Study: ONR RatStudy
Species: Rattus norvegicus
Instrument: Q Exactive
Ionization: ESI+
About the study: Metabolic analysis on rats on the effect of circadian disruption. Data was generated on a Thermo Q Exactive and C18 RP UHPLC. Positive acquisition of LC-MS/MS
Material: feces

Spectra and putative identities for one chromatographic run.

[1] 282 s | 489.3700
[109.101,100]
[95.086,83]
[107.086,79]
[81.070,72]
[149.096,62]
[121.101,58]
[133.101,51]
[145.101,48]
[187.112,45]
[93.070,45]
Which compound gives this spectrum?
Formula only (level 4): ion C34H49O2+; adduct uncertain.
Peak formulas, by exact mass: 81.070 = C6H9+; 93.070 = C7H9+; 95.086 = C7H11+; 107.086 = C8H11+; 109.101 = C8H13+; 145.101 = C11H13+; 149.096 = C10H13O+; 187.112 = C13H15O+

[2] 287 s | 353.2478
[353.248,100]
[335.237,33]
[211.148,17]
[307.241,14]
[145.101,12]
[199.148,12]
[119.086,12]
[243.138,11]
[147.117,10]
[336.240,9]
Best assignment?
Ion formula C24H33O2+; adduct and structure open. Class: Steroids and steroid derivatives. Estimated probability 1.00.
Peak formulas, by exact mass: 119.086 = C9H11+; 145.101 = C11H13+; 147.117 = C11H15+; 199.148 = C15H19+; 211.148 = C16H19+; 243.138 = C16H19O2+; 307.241 = C23H31+; 335.237 = C24H31O+; 353.248 = precursor

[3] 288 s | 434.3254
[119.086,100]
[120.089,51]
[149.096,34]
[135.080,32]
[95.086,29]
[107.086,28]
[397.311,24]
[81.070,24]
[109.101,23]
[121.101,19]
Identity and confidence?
Ion formula C26H44NO4+; adduct and structure open. Estimated probability 0.93.
Peak formulas, by exact mass: 81.070 = C6H9+; 95.086 = C7H11+; 107.086 = C8H11+; 109.101 = C8H13+; 119.086 = C9H11+; 135.080 = C9H11O+; 149.096 = C10H13O+

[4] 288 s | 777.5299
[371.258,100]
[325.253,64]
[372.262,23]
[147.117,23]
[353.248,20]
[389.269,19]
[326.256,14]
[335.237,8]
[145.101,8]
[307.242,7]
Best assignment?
Ion formula C48H73O8+; adduct and structure open. Estimated probability 1.00.
Peak formulas, by exact mass: 145.101 = C11H13+; 147.117 = C11H15+; 307.242 = C23H31+; 325.253 = C23H33O+; 335.237 = C24H31O+; 353.248 = C24H33O2+; 371.258 = C24H35O3+; 389.269 = C24H37O4+

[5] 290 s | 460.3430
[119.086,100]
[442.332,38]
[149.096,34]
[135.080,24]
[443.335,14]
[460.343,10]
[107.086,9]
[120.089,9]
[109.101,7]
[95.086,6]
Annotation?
Ion formula C28H46NO4+; adduct and structure open. Estimated probability 0.99.
Peak formulas, by exact mass: 95.086 = C7H11+; 107.086 = C8H11+; 109.101 = C8H13+; 119.086 = C9H11+; 135.080 = C9H11O+; 149.096 = C10H13O+; 442.332 = C28H44NO3+; 460.343 = precursor

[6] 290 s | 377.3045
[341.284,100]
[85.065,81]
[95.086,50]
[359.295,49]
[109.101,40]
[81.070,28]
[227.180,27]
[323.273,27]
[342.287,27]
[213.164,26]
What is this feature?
Ion formula C24H41O3+; adduct and structure open. Class: Steroids and steroid derivatives. Estimated probability 1.00.
Peak formulas, by exact mass: 81.070 = C6H9+; 85.065 = C5H9O+; 95.086 = C7H11+; 109.101 = C8H13+; 323.273 = C24H35+; 341.284 = C24H37O+; 359.295 = C24H39O2+

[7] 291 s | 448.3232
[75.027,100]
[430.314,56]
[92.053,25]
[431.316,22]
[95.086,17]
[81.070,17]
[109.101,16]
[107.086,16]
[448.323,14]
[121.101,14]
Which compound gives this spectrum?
Best ion formula, uncertain: C27H46NO2S+. Estimated probability 0.84.
Peak formulas, by exact mass: 75.027 = C3H7S+; 81.070 = C6H9+; 92.053 = C3H10NS+; 95.086 = C7H11+; 107.086 = C8H11+; 109.101 = C8H13+; 430.314 = C27H44NOS+; 448.323 = precursor

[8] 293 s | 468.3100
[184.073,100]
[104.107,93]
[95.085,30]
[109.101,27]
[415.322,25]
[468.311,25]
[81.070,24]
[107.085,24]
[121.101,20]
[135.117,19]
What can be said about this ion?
lysophosphatidylcholine; LPC 14:0; C22H46NO7P; [M+H]+.
Peak formulas, by exact mass: 81.070 = C6H9+; 95.085 = C7H11+; 104.107 = C5H14NO+; 107.085 = C8H11+; 109.101 = C8H13+; 135.117 = C10H15+; 184.073 = C5H15NO4P+; 468.311 = precursor

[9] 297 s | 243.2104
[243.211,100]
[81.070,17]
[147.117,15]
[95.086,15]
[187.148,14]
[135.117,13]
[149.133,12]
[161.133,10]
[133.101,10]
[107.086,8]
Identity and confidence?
Ion formula C18H27+; adduct and structure open. Estimated probability 1.00.
Peak formulas, by exact mass: 81.070 = C6H9+; 95.086 = C7H11+; 107.086 = C8H11+; 135.117 = C10H15+; 147.117 = C11H15+; 149.133 = C11H17+; 161.133 = C12H17+; 187.148 = C14H19+; 243.211 = precursor

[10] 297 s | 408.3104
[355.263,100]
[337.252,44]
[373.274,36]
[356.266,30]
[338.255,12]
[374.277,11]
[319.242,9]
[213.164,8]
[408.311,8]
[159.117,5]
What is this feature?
Ion formula C24H42NO4+; adduct and structure open. Estimated probability 1.00.
Peak formulas, by exact mass: 159.117 = C12H15+; 213.164 = C16H21+; 319.242 = C24H31+; 337.252 = C24H33O+; 355.263 = C24H35O2+; 373.274 = C24H37O3+; 408.311 = precursor

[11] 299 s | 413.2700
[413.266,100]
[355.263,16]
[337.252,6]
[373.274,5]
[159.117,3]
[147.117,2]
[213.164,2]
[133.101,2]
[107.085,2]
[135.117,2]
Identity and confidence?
Precursor ion composition C26H37O4+; no structure assigned.
Peak formulas, by exact mass: 107.085 = C8H11+; 135.117 = C10H15+; 147.117 = C11H15+; 159.117 = C12H15+; 213.164 = C16H21+; 337.252 = C24H33O+; 355.263 = C24H35O2+; 413.266 = precursor

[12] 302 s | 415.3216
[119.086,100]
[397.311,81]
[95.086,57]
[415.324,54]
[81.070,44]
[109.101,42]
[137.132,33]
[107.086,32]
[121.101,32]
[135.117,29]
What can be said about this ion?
No annotation.

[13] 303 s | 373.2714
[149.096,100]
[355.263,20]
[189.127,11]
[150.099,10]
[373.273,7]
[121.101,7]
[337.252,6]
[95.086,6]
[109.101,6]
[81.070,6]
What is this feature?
Ion formula C24H37O3+; adduct and structure open. Estimated probability 0.99.
Peak formulas, by exact mass: 81.070 = C6H9+; 95.086 = C7H11+; 109.101 = C8H13+; 149.096 = C10H13O+; 189.127 = C13H17O+; 337.252 = C24H33O+; 355.263 = C24H35O2+; 373.273 = precursor

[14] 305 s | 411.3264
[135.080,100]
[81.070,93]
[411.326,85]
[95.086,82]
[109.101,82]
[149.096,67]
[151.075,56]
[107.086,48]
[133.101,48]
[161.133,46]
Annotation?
Ion formula C28H43O2+; adduct and structure open. Estimated probability 0.96.
Peak formulas, by exact mass: 81.070 = C6H9+; 95.086 = C7H11+; 107.086 = C8H11+; 109.101 = C8H13+; 135.080 = C9H11O+; 149.096 = C10H13O+; 151.075 = C9H11O2+; 161.133 = C12H17+; 411.326 = precursor

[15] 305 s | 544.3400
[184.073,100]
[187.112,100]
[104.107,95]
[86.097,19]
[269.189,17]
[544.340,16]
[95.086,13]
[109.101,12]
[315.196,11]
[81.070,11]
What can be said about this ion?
lysophosphatidylcholine; LPC 20:4; C28H50NO7P; [M+H]+. The chain is known only by its carbons and double bonds.
Peak formulas, by exact mass: 81.070 = C6H9+; 86.097 = C5H12N+; 95.086 = C7H11+; 104.107 = C5H14NO+; 109.101 = C8H13+; 184.073 = C5H15NO4P+; 187.112 = C13H15O+; 269.189 = C19H25O+; 544.340 = precursor

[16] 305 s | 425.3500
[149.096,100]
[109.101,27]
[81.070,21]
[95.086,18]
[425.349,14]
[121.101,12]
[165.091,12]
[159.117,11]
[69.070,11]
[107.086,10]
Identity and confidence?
Level 4: C23H44N4O3 | [M+H]+.
Peak formulas, by exact mass: 69.070 = C5H9+; 81.070 = C6H9+; 95.086 = C7H11+; 107.086 = C8H11+; 109.101 = C8H13+; 149.096 = C10H13O+; 159.117 = C12H15+; 165.091 = C10H13O2+; 425.349 = precursor

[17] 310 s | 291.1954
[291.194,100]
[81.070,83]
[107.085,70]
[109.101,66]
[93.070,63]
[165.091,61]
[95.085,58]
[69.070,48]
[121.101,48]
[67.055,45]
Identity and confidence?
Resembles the [M+H]+ spectrum of FA 18:4 (m/z 277.2162); the precursor differs by +O -H2. Ion C18H27O3+, neutral C18H26O3. Reads as CH2 oxidized to a carbonyl. The formula is firmer than the structure.
Peak formulas, by exact mass: 67.055 = C5H7+; 69.070 = C5H9+; 81.070 = C6H9+; 93.070 = C7H9+; 95.085 = C7H11+; 107.085 = C8H11+; 109.101 = C8H13+; 165.091 = C10H13O2+; 291.194 = precursor

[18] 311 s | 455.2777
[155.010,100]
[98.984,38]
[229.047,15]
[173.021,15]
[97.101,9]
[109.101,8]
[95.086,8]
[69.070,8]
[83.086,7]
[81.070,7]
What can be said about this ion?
Ion formula C21H44O8P+; adduct and structure open. Class: Glycerophospholipids. Estimated probability 0.98.
Peak formulas, by exact mass: 69.070 = C5H9+; 81.070 = C6H9+; 83.086 = C6H11+; 95.086 = C7H11+; 97.101 = C7H13+; 98.984 = H4O4P+; 109.101 = C8H13+; 155.010 = C3H8O5P+; 173.021 = C3H10O6P+; 229.047 = C6H14O7P+

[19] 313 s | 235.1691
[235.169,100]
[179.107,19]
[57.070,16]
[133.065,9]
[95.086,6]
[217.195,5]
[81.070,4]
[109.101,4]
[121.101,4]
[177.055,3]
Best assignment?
Ion formula C15H23O2+; adduct and structure open. Estimated probability 1.00.
Peak formulas, by exact mass: 57.070 = C4H9+; 81.070 = C6H9+; 95.086 = C7H11+; 109.101 = C8H13+; 133.065 = C9H9O+; 179.107 = C11H15O2+; 235.169 = precursor

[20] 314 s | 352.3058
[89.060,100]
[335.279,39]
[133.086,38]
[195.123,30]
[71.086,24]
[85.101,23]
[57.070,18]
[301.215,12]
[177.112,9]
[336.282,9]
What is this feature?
Ion C18H42NO5+, likely [M+NH4]+ of C18H38O5; structure open. Class: Organooxygen compounds. Estimated probability 0.95.
Possible structures for C18H38O5 [M+NH4]+ (probability): 2-[2-[2-(2-decoxyethoxy)ethoxy]ethoxy]ethanol, CCCCCCCCCCOCCOCCOCCOCCO, p=37%; 2-[2-[2-[2-(8-methylnonoxy)ethoxy]ethoxy]ethoxy]ethanol, CC(C)CCCCCCCOCCOCCOCCOCCO, p=5%; something else, p=58%
Peak formulas, by exact mass: 57.070 = C4H9+; 71.086 = C5H11+; 85.101 = C6H13+; 195.123 = C8H19O5+; 335.279 = C18H39O5+

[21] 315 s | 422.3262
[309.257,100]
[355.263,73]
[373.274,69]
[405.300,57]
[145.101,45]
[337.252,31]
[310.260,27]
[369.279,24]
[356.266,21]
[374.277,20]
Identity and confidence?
Ion formula C25H44NO4+; adduct and structure open. Class: Steroids and steroid derivatives. Estimated probability 1.00.
Peak formulas, by exact mass: 145.101 = C11H13+; 309.257 = C23H33+; 337.252 = C24H33O+; 355.263 = C24H35O2+; 369.279 = C25H37O2+; 373.274 = C24H37O3+; 405.300 = C25H41O4+

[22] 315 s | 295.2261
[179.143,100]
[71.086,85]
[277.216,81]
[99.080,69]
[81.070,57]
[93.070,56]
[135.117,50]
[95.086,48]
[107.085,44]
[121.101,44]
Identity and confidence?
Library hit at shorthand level: FA 18:3;O | C18H30O3 | [M+H]+.
Peak formulas, by exact mass: 71.086 = C5H11+; 81.070 = C6H9+; 93.070 = C7H9+; 95.086 = C7H11+; 99.080 = C6H11O+; 107.085 = C8H11+; 135.117 = C10H15+; 179.143 = C12H19O+; 277.216 = C18H29O2+

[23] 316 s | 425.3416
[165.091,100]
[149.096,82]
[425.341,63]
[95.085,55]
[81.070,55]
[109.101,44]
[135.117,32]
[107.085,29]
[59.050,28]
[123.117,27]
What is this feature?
Ion C29H45O2+, likely [M+H]+ of C29H44O2; structure open. Estimated probability 0.84.
Possible structures (probability): alpha-Tocotrienol, CC(C)=CCCC(C)=CCCC(C)=CCCC1(C)CCc2c(C)c(O)c(C)c(C)c2O1 as [M+H]+, p=50%; C=C(CCC=C(C)CCC=C(C)CCC=C(C)C)CCc1c(C)c(O)c(C)c(C)c1O as [M+H]+, p=7%; CC(C)=CCCC(C)=CCCC(C)=CCCC(C)(O)CCc1c(C)c(O)c(C)c(C)c1O as [M+H-H2O]+, p=5%; C=CC(=C(C)CCC=C(C)CCCC(C)C)C1(C)CCc2c(C)c(O)c(C)c(C)c2O1 as [M+H]+, p=4%; CC(C)=CCCC(C)=CCCC(C)=CCCC(C)(O)CCc1c(C)c(C)c(O)c(O)c1C as [M+H-H2O]+, p=4%; something else, p=30%
Peak formulas, by exact mass: 59.050 = C3H7O+; 81.070 = C6H9+; 95.085 = C7H11+; 107.085 = C8H11+; 109.101 = C8H13+; 123.117 = C9H15+; 135.117 = C10H15+; 149.096 = C10H13O+; 165.091 = C10H13O2+; 425.341 = precursor

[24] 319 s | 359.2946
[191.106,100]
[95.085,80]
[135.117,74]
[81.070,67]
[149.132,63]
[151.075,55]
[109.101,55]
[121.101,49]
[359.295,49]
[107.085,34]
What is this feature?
Ion formula C24H39O2+; adduct and structure open. Estimated probability 1.00.
Peak formulas, by exact mass: 81.070 = C6H9+; 95.085 = C7H11+; 107.085 = C8H11+; 109.101 = C8H13+; 135.117 = C10H15+; 149.132 = C11H17+; 151.075 = C9H11O2+; 191.106 = C12H15O2+; 359.295 = precursor

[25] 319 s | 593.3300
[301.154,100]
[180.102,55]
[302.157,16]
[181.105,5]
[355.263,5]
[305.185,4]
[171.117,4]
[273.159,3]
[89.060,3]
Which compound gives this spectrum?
Ion C33H45N4O6+, likely [M+H]+ of C33H44N4O6; structure open. Estimated probability 0.98.
Possible structures for C33H44N4O6 [M+H]+ (probability): Urobilinogen, CCC1=C(C)C(Cc2[nH]c(Cc3[nH]c(CC4NC(=O)C(C)=C4CC)c(C)c3CCC(=O)O)c(CCC(=O)O)c2C)NC1=O, p=45%; something else, p=55%
Peak formulas, by exact mass: 171.117 = C13H15+; 180.102 = C10H14NO2+; 301.154 = C17H21N2O3+; 305.185 = C17H25N2O3+; 355.263 = C24H35O2+

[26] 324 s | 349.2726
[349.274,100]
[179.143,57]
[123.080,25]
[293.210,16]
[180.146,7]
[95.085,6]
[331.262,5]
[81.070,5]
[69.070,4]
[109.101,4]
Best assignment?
Ion C22H37O3+, likely [M+H]+ of C22H36O3; structure open. Estimated probability 0.79.
Possible structures for C22H36O3 [M+H]+ (probability): CCCC=Cc1oc(CCCCCCCCCCC(=O)O)c(C)c1C, p=41%; something else, p=59%
Peak formulas, by exact mass: 69.070 = C5H9+; 81.070 = C6H9+; 95.085 = C7H11+; 109.101 = C8H13+; 123.080 = C8H11O+; 179.143 = C12H19O+; 293.210 = C18H29O3+; 331.262 = C22H35O2+; 349.274 = precursor

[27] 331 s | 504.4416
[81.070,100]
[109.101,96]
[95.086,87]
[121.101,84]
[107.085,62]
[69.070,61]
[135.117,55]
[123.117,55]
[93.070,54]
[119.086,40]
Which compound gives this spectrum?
Ion formula C32H58NO3+; adduct and structure open. Estimated probability 0.95.
Peak formulas, by exact mass: 69.070 = C5H9+; 81.070 = C6H9+; 93.070 = C7H9+; 95.086 = C7H11+; 107.085 = C8H11+; 109.101 = C8H13+; 119.086 = C9H11+; 123.117 = C9H15+; 135.117 = C10H15+

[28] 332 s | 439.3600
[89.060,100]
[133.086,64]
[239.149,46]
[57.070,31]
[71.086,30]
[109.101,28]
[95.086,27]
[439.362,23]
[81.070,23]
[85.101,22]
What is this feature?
Ion formula C30H47O2+; adduct and structure open. Estimated probability 0.96.
Peak formulas, by exact mass: 57.070 = C4H9+; 71.086 = C5H11+; 81.070 = C6H9+; 85.101 = C6H13+; 95.086 = C7H11+; 109.101 = C8H13+; 439.362 = precursor

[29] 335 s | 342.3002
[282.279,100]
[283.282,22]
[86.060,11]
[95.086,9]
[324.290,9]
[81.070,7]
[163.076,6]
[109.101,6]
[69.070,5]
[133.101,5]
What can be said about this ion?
Ion C20H40NO3+, likely [M+H]+ of C20H39NO3; structure open. Estimated probability 0.82.
Peak formulas, by exact mass: 69.070 = C5H9+; 81.070 = C6H9+; 86.060 = C4H8NO+; 95.086 = C7H11+; 109.101 = C8H13+; 282.279 = C18H36NO+; 324.290 = C20H38NO2+

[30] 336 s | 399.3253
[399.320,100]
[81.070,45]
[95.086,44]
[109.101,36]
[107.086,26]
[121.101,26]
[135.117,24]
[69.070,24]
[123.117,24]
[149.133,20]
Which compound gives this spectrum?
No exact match. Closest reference: 24(S)-hydroxycholesterol, CC(C)C(O)CCC(C)C1CCC2C3CC=C4CC(O)CCC4(C)C3CCC12C ([M+H-H2O]+ 385.3465), shifted by +13.9793 (+O -H2). That gives C27H43O2+. Suggests CH2 oxidized to a carbonyl. The formula is firmer than the structure.
Peak formulas, by exact mass: 69.070 = C5H9+; 81.070 = C6H9+; 95.086 = C7H11+; 107.086 = C8H11+; 109.101 = C8H13+; 123.117 = C9H15+; 135.117 = C10H15+; 149.133 = C11H17+

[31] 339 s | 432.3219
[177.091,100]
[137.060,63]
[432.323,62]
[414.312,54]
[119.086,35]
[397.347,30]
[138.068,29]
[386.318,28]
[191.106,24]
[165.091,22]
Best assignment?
Formula C25H41N3O3 ([M+H]+), rings plus double bonds: 7. No structure assigned.
Peak formulas, by exact mass: 119.086 = C9H11+; 137.060 = C8H9O2+; 138.068 = C8H10O2+•; 165.091 = C10H13O2+; 177.091 = C11H13O2+; 191.106 = C12H15O2+; 386.318 = C24H40N3O+; 414.312 = C25H40N3O2+; 432.323 = precursor

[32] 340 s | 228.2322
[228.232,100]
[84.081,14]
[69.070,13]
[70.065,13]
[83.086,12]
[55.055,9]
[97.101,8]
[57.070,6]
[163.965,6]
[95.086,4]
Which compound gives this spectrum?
Ion formula C14H30NO+; adduct and structure open. Estimated probability 1.00.
Peak formulas, by exact mass: 55.055 = C4H7+; 57.070 = C4H9+; 69.070 = C5H9+; 70.065 = C4H8N+; 83.086 = C6H11+; 84.081 = C5H10N+; 95.086 = C7H11+; 97.101 = C7H13+; 228.232 = precursor

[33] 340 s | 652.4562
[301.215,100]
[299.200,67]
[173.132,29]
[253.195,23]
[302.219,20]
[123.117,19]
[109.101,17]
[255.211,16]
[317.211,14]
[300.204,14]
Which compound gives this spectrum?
Ion C40H62NO6+, likely [M+NH4]+ of C40H58O6; structure open. Estimated probability 0.97.
Peak formulas, by exact mass: 109.101 = C8H13+; 123.117 = C9H15+; 173.132 = C13H17+; 253.195 = C19H25+; 255.211 = C19H27+; 299.200 = C20H27O2+; 301.215 = C20H29O2+; 317.211 = C20H29O3+

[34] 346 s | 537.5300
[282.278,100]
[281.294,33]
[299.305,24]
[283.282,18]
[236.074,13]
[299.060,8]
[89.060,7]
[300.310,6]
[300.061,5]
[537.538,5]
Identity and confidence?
Unassigned.

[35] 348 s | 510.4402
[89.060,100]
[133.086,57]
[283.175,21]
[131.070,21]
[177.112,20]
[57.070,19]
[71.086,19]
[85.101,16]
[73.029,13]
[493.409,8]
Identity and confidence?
Ion C27H60NO7+, likely [M+NH4]+ of C27H56O7; structure open. Estimated probability 0.94.
Possible structures for C27H56O7 [M+NH4]+ (probability): CCCCCCCCCCCCCCCOCCOCCOCCOCCOCCOCCO, p=50%; something else, p=50%
Peak formulas, by exact mass: 57.070 = C4H9+; 71.086 = C5H11+; 73.029 = C3H5O2+; 85.101 = C6H13+; 131.070 = C6H11O3+; 283.175 = C12H27O7+; 493.409 = C27H57O7+

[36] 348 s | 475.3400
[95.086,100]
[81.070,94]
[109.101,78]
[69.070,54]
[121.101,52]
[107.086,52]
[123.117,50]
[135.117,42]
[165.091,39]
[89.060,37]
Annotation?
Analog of Ergosterol peroxide (CC(C)C(C)C=CC(C)C1CCC2C1(C)CCC1C23C=CC2(CC(O)CCC12C)OO3); mass difference +46.0055, +CH2O2. So [M+H]+ of C29H46O5. The scaffold is a hypothesis.
Peak formulas, by exact mass: 69.070 = C5H9+; 81.070 = C6H9+; 95.086 = C7H11+; 107.086 = C8H11+; 109.101 = C8H13+; 123.117 = C9H15+; 135.117 = C10H15+; 165.091 = C10H13O2+

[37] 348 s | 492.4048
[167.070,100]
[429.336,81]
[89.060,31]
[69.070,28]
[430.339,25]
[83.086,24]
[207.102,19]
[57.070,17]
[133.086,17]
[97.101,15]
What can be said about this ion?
Ion formula C30H54NO4+; adduct and structure open. Estimated probability 0.93.
Peak formulas, by exact mass: 57.070 = C4H9+; 69.070 = C5H9+; 83.086 = C6H11+; 97.101 = C7H13+; 167.070 = C9H11O3+; 207.102 = C12H15O3+; 429.336 = C28H45O3+

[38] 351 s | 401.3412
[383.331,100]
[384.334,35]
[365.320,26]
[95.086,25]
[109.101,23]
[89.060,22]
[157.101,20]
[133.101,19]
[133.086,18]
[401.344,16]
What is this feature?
Ion C27H45O2+, likely [M+H]+ of C27H44O2; structure open. Estimated probability 0.94.
Possible structures for C27H44O2 [M+H]+ (probability): cholesta-5,7-dien-3beta,25-diol, CC(CCCC(C)(C)O)C1CCC2C3=CC=C4CC(O)CCC4(C)C3CCC21C, p=5%; alfacalcidol, C=C1C(=CC=C2CCCC3(C)C2CCC3C(C)CCCC(C)C)CC(O)CC1O, p=4%; CC(C)CCCC(C)C1CCC2C3=C(C(=O)CC21C)C1(C)CCC(O)CC1CC3, p=4%; something else, p=87%
Peak formulas, by exact mass: 95.086 = C7H11+; 109.101 = C8H13+; 157.101 = C12H13+; 365.320 = C27H41+; 383.331 = C27H43O+; 401.344 = precursor
